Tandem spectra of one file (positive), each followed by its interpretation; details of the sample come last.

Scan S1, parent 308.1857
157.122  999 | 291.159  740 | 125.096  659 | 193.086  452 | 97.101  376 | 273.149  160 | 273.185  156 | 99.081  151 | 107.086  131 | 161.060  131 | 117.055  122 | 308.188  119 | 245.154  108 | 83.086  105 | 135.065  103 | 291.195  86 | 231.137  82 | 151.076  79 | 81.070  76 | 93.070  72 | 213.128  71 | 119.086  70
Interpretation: C17H26NO4+; most likely C17H22O4 as [M+NH4]+. No structure assigned. Eluted at 530 s.
Peaks:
- 308.188 C17H26NO4+ (precursor)
- 291.159 C17H23O4+ loss of NH3
- 273.149 C17H21O3+ loss of H2O + NH3
- 245.154 C16H21O2+ loss of CH5NO2
- 231.137 C15H19O2+ loss of C2H7NO2
- 213.128 C15H17O+ loss of C2H9NO3
- 193.086 C11H13O3+
- 161.060 C10H9O2+
- 157.122 C9H17O2+
- 151.076 C9H11O2+
- 135.065 C5H11O4+
- 125.096 C8H13O+
- 119.086 C9H11+
- 117.055 C5H9O3+
- 107.086 C8H11+
- 99.081 C6H11O+
- 97.101 C7H13+
- 93.070 C7H9+
- 83.086 C6H11+
- 81.070 C6H9+

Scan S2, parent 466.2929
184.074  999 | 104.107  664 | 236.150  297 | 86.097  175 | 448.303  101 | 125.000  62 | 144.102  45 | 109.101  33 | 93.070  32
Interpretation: LPC 14:1, C22H44NO7P, [M+H]+; lysophosphatidylcholine by its class-specific fragments. Double-bond position and branching are not determined. Eluted at 541 s.
Peaks:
- 184.074 C5H15NO4P+
- 144.102 C7H14NO2+
- 125.000 C2H6O4P+
- 104.107 C5H14NO+
- 86.097 C5H12N+

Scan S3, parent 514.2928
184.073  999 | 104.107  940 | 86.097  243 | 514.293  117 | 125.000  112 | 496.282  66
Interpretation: Fragments are those of a lysophosphatidylcholine. Mass fits LPC 18:5, C26H44NO7P, as [M+H]+. Eluted at 550 s.
Peaks:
- 514.293 C26H45NO7P+ (precursor)
- 496.282 C26H43NO6P+ loss of H2O
- 184.073 C5H15NO4P+
- 125.000 C2H6O4P+
- 104.107 C5H14NO+
- 86.097 C5H12N+

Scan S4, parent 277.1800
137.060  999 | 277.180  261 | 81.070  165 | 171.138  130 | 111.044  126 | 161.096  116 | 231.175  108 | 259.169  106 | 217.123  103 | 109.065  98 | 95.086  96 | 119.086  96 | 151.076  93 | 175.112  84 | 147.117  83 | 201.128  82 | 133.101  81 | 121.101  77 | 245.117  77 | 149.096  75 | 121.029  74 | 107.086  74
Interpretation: The ion is C17H25O3+. Eluted at 524 s.
Peaks:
- 277.180 C17H25O3+ (precursor)
- 259.169 C17H23O2+ loss of H2O
- 231.175 C16H23O+ loss of CH2O2
- 217.123 C14H17O2+ loss of C3H8O
- 201.128 C14H17O+ loss of C3H8O2
- 175.112 C12H15O+
- 171.138 C10H19O2+
- 161.096 C11H13O+
- 151.076 C9H11O2+
- 149.096 C10H13O+
- 147.117 C11H15+
- 137.060 C8H9O2+
- 121.101 C9H13+
- 121.029 C7H5O2+
- 119.086 C9H11+
- 111.044 C6H7O2+
- 109.065 C7H9O+
- 107.086 C8H11+
- 95.086 C7H11+
- 81.070 C6H9+

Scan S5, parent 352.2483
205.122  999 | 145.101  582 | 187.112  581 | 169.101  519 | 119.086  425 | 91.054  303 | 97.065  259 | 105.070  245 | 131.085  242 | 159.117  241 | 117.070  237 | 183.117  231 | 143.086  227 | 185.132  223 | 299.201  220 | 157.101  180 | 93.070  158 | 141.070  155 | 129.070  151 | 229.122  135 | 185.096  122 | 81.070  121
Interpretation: C20H34NO4+; most likely C20H30O4 as [M+NH4]+. No structure assigned. Eluted at 549 s.
Peaks:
- 299.201 C20H27O2+ loss of 2 H2O + NH3
- 205.122 C13H17O2+
- 187.112 C13H15O+
- 185.132 C14H17+
- 185.096 C13H13O+
- 183.117 C14H15+
- 169.101 C13H13+
- 159.117 C12H15+
- 157.101 C12H13+
- 143.086 C11H11+
- 141.070 C11H9+
- 131.085 C10H11+
- 129.070 C10H9+
- 119.086 C9H11+
- 117.070 C9H9+
- 105.070 C8H9+
- 97.065 C6H9O+
- 93.070 C7H9+
- 91.054 C7H7+
- 81.070 C6H9+

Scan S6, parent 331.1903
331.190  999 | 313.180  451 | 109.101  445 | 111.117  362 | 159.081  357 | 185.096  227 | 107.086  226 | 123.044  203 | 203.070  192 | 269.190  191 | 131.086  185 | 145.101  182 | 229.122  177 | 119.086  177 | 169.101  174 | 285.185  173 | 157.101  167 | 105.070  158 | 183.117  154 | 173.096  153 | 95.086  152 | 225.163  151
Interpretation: The ion is C20H27O4+. Eluted at 530 s.
Peaks:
- 331.190 C20H27O4+ (precursor)
- 313.180 C20H25O3+ loss of H2O
- 285.185 C19H25O2+ loss of CH2O2
- 269.190 C19H25O+ loss of CH2O3
- 229.122 C15H17O2+
- 225.163 C17H21+
- 203.070 C12H11O3+
- 185.096 C13H13O+
- 183.117 C14H15+
- 173.096 C12H13O+
- 169.101 C13H13+
- 159.081 C11H11O+
- 157.101 C12H13+
- 131.086 C10H11+
- 123.044 C7H7O2+
- 119.086 C9H11+
- 111.117 C8H15+
- 109.101 C8H13+
- 107.086 C8H11+
- 105.070 C8H9+
- 95.086 C7H11+

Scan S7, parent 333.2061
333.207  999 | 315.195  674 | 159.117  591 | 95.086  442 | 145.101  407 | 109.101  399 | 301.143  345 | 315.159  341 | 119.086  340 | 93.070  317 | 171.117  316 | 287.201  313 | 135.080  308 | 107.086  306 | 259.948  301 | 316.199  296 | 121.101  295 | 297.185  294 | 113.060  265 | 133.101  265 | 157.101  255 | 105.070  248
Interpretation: The ion is C20H29O4+. Eluted at 519 s.
Peaks:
- 333.207 C20H29O4+ (precursor)
- 315.195 C20H27O3+ loss of H2O
- 297.185 C20H25O2+ loss of 2 H2O
- 287.201 C19H27O2+ loss of CH2O2
- 171.117 C13H15+
- 159.117 C12H15+
- 157.101 C12H13+
- 135.080 C9H11O+
- 121.101 C9H13+
- 119.086 C9H11+
- 113.060 C6H9O2+
- 109.101 C8H13+
- 107.086 C8H11+
- 105.070 C8H9+
- 95.086 C7H11+
- 93.070 C7H9+

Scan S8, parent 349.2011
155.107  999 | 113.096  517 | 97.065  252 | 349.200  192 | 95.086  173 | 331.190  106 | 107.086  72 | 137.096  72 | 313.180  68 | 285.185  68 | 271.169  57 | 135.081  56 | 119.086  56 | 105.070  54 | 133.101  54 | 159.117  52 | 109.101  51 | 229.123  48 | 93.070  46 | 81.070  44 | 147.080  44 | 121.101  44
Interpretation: C20H29O5+; most likely C20H28O5 as [M+H]+. No structure assigned. Eluted at 521 s.
Peaks:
- 349.200 C20H29O5+ (precursor)
- 331.190 C20H27O4+ loss of H2O
- 313.180 C20H25O3+ loss of 2 H2O
- 285.185 C19H25O2+ loss of CH2O2 + H2O
- 271.169 C18H23O2+ loss of C2H6O3
- 229.123 C15H17O2+
- 159.117 C12H15+
- 155.107 C9H15O2+
- 147.080 C10H11O+
- 137.096 C9H13O+
- 135.081 C9H11O+
- 121.101 C9H13+
- 119.086 C9H11+
- 113.096 C7H13O+
- 109.101 C8H13+
- 107.086 C8H11+
- 105.070 C8H9+
- 97.065 C6H9O+
- 95.086 C7H11+
- 93.070 C7H9+
- 81.070 C6H9+

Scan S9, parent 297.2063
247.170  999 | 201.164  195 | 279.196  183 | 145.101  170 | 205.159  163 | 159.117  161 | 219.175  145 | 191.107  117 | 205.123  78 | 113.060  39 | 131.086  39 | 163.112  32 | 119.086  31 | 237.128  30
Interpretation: The ion is C17H29O4+. Eluted at 544 s.
Peaks:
- 279.196 C17H27O3+ loss of H2O
- 247.170 C16H23O2+ loss of CH6O2
- 219.175 C15H23O+ loss of C2H6O3
- 205.159 C14H21O+ loss of C3H8O3
- 201.164 C15H21+ loss of C2H8O4
- 159.117 C12H15+

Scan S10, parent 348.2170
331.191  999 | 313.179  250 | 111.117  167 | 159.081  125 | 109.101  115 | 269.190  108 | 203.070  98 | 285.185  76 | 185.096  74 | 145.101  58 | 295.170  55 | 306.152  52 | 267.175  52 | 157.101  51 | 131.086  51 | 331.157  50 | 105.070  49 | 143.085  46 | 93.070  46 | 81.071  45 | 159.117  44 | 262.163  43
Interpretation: C20H30NO4+; most likely C20H26O4 as [M+NH4]+. No structure assigned. Eluted at 531 s.
Peaks:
- 331.191 C20H27O4+ loss of NH3
- 313.179 C20H25O3+ loss of H2O + NH3
- 295.170 C20H23O2+ loss of 2 H2O + NH3
- 285.185 C19H25O2+ loss of CH5NO2
- 269.190 C19H25O+ loss of CH5NO3
- 267.175 C19H23O+ loss of CH7NO3
- 203.070 C12H11O3+
- 185.096 C13H13O+
- 159.117 C12H15+
- 159.081 C11H11O+
- 157.101 C12H13+
- 143.085 C11H11+
- 131.086 C10H11+
- 111.117 C8H15+
- 109.101 C8H13+
- 105.070 C8H9+
- 93.070 C7H9+
- 81.071 C6H9+

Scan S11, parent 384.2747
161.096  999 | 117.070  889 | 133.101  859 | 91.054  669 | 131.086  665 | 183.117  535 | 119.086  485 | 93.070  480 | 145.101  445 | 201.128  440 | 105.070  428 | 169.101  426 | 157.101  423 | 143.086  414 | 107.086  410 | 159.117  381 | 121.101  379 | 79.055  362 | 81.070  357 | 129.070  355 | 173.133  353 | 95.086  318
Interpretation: The ion is C21H38NO5+. Eluted at 529 s.
Peaks:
- 201.128 C14H17O+
- 183.117 C14H15+
- 173.133 C13H17+
- 169.101 C13H13+
- 161.096 C11H13O+
- 159.117 C12H15+
- 157.101 C12H13+
- 143.086 C11H11+
- 131.086 C10H11+
- 129.070 C10H9+
- 121.101 C9H13+
- 119.086 C9H11+
- 117.070 C9H9+
- 107.086 C8H11+
- 105.070 C8H9+
- 95.086 C7H11+
- 93.070 C7H9+
- 91.054 C7H7+
- 81.070 C6H9+
- 79.055 C6H7+

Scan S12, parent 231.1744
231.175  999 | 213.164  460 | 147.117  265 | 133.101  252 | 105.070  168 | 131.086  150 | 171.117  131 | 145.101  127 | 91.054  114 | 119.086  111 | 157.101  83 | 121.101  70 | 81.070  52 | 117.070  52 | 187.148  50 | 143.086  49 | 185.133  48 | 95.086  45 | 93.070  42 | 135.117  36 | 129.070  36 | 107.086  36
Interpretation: The ion is C16H23O+. Eluted at 547 s.
Peaks:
- 231.175 C16H23O+ (precursor)
- 213.164 C16H21+ loss of H2O
- 187.148 C14H19+ loss of C2H4O
- 185.133 C14H17+ loss of C2H6O
- 171.117 C13H15+ loss of C3H8O
- 157.101 C12H13+ loss of C4H10O
- 147.117 C11H15+ loss of C5H8O
- 143.086 C11H11+ loss of C5H12O
- 135.117 C10H15+ loss of C6H8O
- 131.086 C10H11+
- 129.070 C10H9+
- 121.101 C9H13+
- 119.086 C9H11+
- 117.070 C9H9+
- 107.086 C8H11+
- 105.070 C8H9+
- 95.086 C7H11+
- 93.070 C7H9+
- 91.054 C7H7+
- 81.070 C6H9+

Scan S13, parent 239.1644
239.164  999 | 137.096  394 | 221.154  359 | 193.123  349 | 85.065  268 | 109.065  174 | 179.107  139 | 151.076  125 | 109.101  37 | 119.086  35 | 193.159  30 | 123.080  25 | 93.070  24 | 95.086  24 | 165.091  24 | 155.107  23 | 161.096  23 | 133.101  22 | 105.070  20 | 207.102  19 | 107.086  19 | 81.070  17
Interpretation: C14H23O3+; most likely C14H22O3 as [M+H]+. No structure assigned. Eluted at 536 s.
Peaks:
- 239.164 C14H23O3+ (precursor)
- 221.154 C14H21O2+ loss of H2O
- 193.159 C13H21O+ loss of CH2O2
- 193.123 C12H17O2+ loss of C2H6O
- 179.107 C11H15O2+ loss of C3H8O
- 165.091 C10H13O2+ loss of C4H10O
- 161.096 C11H13O+ loss of C3H10O2
- 155.107 C9H15O2+ loss of C5H8O
- 151.076 C9H11O2+ loss of C5H12O
- 137.096 C9H13O+
- 123.080 C8H11O+
- 119.086 C9H11+
- 109.101 C8H13+
- 109.065 C7H9O+
- 107.086 C8H11+
- 105.070 C8H9+
- 95.086 C7H11+
- 93.070 C7H9+
- 85.065 C5H9O+
- 81.070 C6H9+

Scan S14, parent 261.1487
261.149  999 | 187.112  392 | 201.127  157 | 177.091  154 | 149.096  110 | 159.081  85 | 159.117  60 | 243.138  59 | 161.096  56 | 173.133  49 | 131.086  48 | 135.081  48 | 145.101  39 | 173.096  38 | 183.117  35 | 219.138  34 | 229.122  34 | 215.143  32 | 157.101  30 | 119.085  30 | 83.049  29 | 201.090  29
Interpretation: The ion is C16H21O3+. Eluted at 520 s.
Peaks:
- 261.149 C16H21O3+ (precursor)
- 243.138 C16H19O2+ loss of H2O
- 229.122 C15H17O2+ loss of CH4O
- 219.138 C14H19O2+ loss of C2H2O
- 215.143 C15H19O+ loss of CH2O2
- 201.127 C14H17O+ loss of C2H4O2
- 187.112 C13H15O+ loss of C3H6O2
- 183.117 C14H15+ loss of C2H6O3
- 177.091 C11H13O2+ loss of C5H8O
- 173.133 C13H17+ loss of C3H4O3
- 173.096 C12H13O+ loss of C4H8O2
- 161.096 C11H13O+
- 159.117 C12H15+
- 159.081 C11H11O+
- 157.101 C12H13+
- 149.096 C10H13O+
- 135.081 C9H11O+
- 131.086 C10H11+
- 119.085 C9H11+
- 83.049 C5H7O+

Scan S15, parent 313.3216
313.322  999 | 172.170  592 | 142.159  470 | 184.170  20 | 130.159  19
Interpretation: C19H41N2O+; most likely C19H40N2O as [M+H]+. No structure assigned. Eluted at 545 s.
Structure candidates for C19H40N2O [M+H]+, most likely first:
- 10% CCCCCCCCNCCC(=O)NCCCCCCCC (in silico)
- 90% other
Peaks:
- 313.322 C19H41N2O+ (precursor)
- 172.170 C10H22NO+
- 142.159 C9H20N+

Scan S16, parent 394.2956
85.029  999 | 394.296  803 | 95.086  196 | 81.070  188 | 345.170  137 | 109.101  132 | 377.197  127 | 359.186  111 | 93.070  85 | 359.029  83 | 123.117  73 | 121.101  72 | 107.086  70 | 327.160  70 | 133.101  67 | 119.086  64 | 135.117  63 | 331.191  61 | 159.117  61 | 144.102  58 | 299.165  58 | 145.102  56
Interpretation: The ion is C23H40NO4+. Eluted at 546 s.
Peaks:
- 394.296 C23H40NO4+ (precursor)
- 159.117 C12H15+
- 144.102 C7H14NO2+
- 135.117 C10H15+
- 123.117 C9H15+
- 121.101 C9H13+
- 119.086 C9H11+
- 109.101 C8H13+
- 107.086 C8H11+
- 95.086 C7H11+
- 93.070 C7H9+
- 85.029 C4H5O2+
- 81.070 C6H9+

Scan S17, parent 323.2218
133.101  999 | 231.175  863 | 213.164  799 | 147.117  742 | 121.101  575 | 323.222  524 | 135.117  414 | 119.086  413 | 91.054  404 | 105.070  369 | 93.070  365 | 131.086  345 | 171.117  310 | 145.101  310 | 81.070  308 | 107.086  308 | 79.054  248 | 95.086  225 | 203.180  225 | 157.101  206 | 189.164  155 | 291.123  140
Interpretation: The ion is C19H31O4+. Eluted at 538 s.
Peaks:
- 323.222 C19H31O4+ (precursor)
- 231.175 C16H23O+ loss of C3H8O3
- 213.164 C16H21+
- 203.180 C15H23+
- 189.164 C14H21+
- 171.117 C13H15+
- 157.101 C12H13+
- 147.117 C11H15+
- 135.117 C10H15+
- 131.086 C10H11+
- 121.101 C9H13+
- 119.086 C9H11+
- 107.086 C8H11+
- 105.070 C8H9+
- 95.086 C7H11+
- 93.070 C7H9+
- 91.054 C7H7+
- 81.070 C6H9+
- 79.054 C6H7+

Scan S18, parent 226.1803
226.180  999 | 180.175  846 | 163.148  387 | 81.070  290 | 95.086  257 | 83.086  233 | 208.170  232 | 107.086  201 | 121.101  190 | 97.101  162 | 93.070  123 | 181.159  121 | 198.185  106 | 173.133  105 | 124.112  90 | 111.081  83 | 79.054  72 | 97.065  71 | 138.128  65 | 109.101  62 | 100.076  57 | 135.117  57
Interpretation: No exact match. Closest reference: Brassylic acid, O=C(O)CCCCCCCCCCCC(=O)O ([M+H-H2O]+ 227.1642), shifted by -0.9840 (+HN -O). 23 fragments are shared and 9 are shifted. That gives C13H24NO2+. Most simply O replaced by NH (such as acid to amide), position undetermined. Treat the relationship as a lead only. Eluted at 536 s.
Peaks:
- 226.180 C13H24NO2+ (precursor)
- 208.170 C13H22NO+ loss of H2O
- 181.159 C12H21O+ loss of CH3NO
- 180.175 C12H22N+ loss of CH2O2
- 173.133 C13H17+ loss of 2 H2O + NH3
- 163.148 C12H19+ loss of CH5NO2
- 138.128 C9H16N+ loss of C4H8O2
- 135.117 C10H15+ loss of C3H9NO2
- 124.112 C8H14N+
- 121.101 C9H13+
- 111.081 C7H11O+
- 109.101 C8H13+
- 107.086 C8H11+
- 100.076 C5H10NO+
- 97.101 C7H13+
- 97.065 C6H9O+
- 95.086 C7H11+
- 93.070 C7H9+
- 83.086 C6H11+
- 81.070 C6H9+
- 79.054 C6H7+

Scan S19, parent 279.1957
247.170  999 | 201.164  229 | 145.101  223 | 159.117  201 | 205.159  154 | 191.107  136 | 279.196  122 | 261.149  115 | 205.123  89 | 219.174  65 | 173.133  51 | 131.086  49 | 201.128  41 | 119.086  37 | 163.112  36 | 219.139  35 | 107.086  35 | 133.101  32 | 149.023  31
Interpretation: The ion is C17H27O3+. Eluted at 543 s.
Peaks:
- 279.196 C17H27O3+ (precursor)
- 247.170 C16H23O2+ loss of CH4O
- 219.174 C15H23O+ loss of C2H4O2
- 205.159 C14H21O+ loss of C3H6O2
- 205.123 C13H17O2+ loss of C4H10O
- 201.164 C15H21+ loss of C2H6O3
- 201.128 C14H17O+ loss of C3H10O2
- 191.107 C12H15O2+ loss of C5H12O
- 173.133 C13H17+
- 159.117 C12H15+
- 131.086 C10H11+

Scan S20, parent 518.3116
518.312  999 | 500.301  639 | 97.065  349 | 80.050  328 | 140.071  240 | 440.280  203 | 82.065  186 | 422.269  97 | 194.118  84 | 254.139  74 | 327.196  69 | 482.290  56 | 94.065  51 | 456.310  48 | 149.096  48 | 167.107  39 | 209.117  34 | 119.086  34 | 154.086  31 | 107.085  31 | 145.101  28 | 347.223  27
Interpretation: The ion is C29H44NO7+. Eluted at 533 s.
Peaks:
- 518.312 C29H44NO7+ (precursor)
- 500.301 C29H42NO6+ loss of H2O
- 482.290 C29H40NO5+ loss of 2 H2O
- 456.310 C28H42NO4+ loss of CH2O3
- 440.280 C27H38NO4+ loss of C2H6O3
- 422.269 C27H36NO3+ loss of C2H8O4
- 327.196 C21H27O3+
- 254.139 C13H20NO4+
- 209.117 C12H17O3+
- 194.118 C11H16NO2+
- 167.107 C10H15O2+
- 154.086 C8H12NO2+
- 149.096 C10H13O+
- 140.071 C7H10NO2+
- 119.086 C9H11+
- 107.085 C8H11+
- 97.065 C6H9O+
- 94.065 C6H8N+
- 82.065 C5H8N+
- 80.050 C5H6N+

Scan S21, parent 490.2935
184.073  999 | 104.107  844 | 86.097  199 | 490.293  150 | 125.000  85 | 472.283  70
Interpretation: Lipid: LPC 16:3 (C24H44NO7P, [M+H]+). Eluted at 537 s.
Peaks:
- 490.293 C24H45NO7P+ (precursor)
- 472.283 C24H43NO6P+ loss of H2O
- 184.073 C5H15NO4P+
- 125.000 C2H6O4P+
- 104.107 C5H14NO+
- 86.097 C5H12N+

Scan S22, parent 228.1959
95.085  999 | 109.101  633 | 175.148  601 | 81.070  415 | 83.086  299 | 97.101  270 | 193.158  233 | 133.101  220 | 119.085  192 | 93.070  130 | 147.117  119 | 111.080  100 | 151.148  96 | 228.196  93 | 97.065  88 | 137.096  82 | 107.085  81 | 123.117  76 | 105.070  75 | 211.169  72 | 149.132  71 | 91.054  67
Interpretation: The ion is C13H26NO2+. Class: Fatty Acyls. Eluted at 551 s.
Peaks:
- 228.196 C13H26NO2+ (precursor)
- 211.169 C13H23O2+ loss of NH3
- 193.158 C13H21O+ loss of H2O + NH3
- 175.148 C13H19+ loss of 2 H2O + NH3
- 151.148 C11H19+ loss of C2H7NO2
- 149.132 C11H17+ loss of C2H9NO2
- 147.117 C11H15+ loss of C2H11NO2
- 123.117 C9H15+
- 119.085 C9H11+
- 111.080 C7H11O+
- 109.101 C8H13+
- 107.085 C8H11+
- 105.070 C8H9+
- 97.101 C7H13+
- 97.065 C6H9O+
- 95.085 C7H11+
- 93.070 C7H9+
- 91.054 C7H7+
- 83.086 C6H11+
- 81.070 C6H9+

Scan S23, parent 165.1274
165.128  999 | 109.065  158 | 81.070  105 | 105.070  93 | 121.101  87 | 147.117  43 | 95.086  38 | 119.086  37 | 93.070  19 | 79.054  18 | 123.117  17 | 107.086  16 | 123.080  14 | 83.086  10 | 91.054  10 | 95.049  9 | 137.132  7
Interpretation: The ion is C11H17O+. Eluted at 521 s.
Peaks:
- 165.128 C11H17O+ (precursor)
- 147.117 C11H15+ loss of H2O
- 137.132 C10H17+ loss of CO
- 123.117 C9H15+ loss of C2H2O
- 123.080 C8H11O+ loss of C3H6
- 121.101 C9H13+ loss of C2H4O
- 119.086 C9H11+ loss of C2H6O
- 109.065 C7H9O+ loss of C4H8
- 107.086 C8H11+ loss of C3H6O
- 105.070 C8H9+ loss of C3H8O
- 95.086 C7H11+ loss of C4H6O
- 95.049 C6H7O+ loss of C5H10
- 93.070 C7H9+ loss of C4H8O
- 91.054 C7H7+ loss of C4H10O
- 83.086 C6H11+ loss of C5H6O
- 81.070 C6H9+ loss of C5H8O
- 79.054 C6H7+ loss of C5H10O

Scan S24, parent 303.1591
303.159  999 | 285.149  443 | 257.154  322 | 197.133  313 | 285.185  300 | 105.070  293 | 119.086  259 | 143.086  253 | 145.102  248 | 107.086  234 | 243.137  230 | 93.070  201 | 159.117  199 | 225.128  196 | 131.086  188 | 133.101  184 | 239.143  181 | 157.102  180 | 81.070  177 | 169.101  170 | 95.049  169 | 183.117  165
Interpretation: The ion is C18H23O4+. Eluted at 531 s.
Peaks:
- 303.159 C18H23O4+ (precursor)
- 285.149 C18H21O3+ loss of H2O
- 257.154 C17H21O2+ loss of CH2O2
- 239.143 C17H19O+ loss of CH2O2 + H2O
- 225.128 C16H17O+ loss of C2H6O3
- 197.133 C15H17+
- 183.117 C14H15+
- 169.101 C13H13+
- 159.117 C12H15+
- 157.102 C12H13+
- 143.086 C11H11+
- 131.086 C10H11+
- 119.086 C9H11+
- 107.086 C8H11+
- 105.070 C8H9+
- 95.049 C6H7O+
- 93.070 C7H9+
- 81.070 C6H9+

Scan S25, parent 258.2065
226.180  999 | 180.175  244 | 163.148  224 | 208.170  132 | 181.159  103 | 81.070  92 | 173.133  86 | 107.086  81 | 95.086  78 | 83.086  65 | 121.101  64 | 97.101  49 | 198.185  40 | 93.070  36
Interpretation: The ion is C14H28NO3+. Class: Fatty Acyls. Eluted at 537 s.
Peaks:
- 226.180 C13H24NO2+ loss of CH4O
- 208.170 C13H22NO+ loss of CH6O2
- 181.159 C12H21O+ loss of C2H7NO2
- 180.175 C12H22N+ loss of C2H6O3
- 173.133 C13H17+ loss of CH11NO3
- 163.148 C12H19+ loss of C2H9NO3
- 121.101 C9H13+
- 107.086 C8H11+
- 97.101 C7H13+
- 95.086 C7H11+
- 83.086 C6H11+
- 81.070 C6H9+

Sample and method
Source given for the study: Ocean Environmental Samples
Instrument: Q Exactive
This injection: method: Q Exactive
Data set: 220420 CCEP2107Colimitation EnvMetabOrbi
Tags: Ocean
Repository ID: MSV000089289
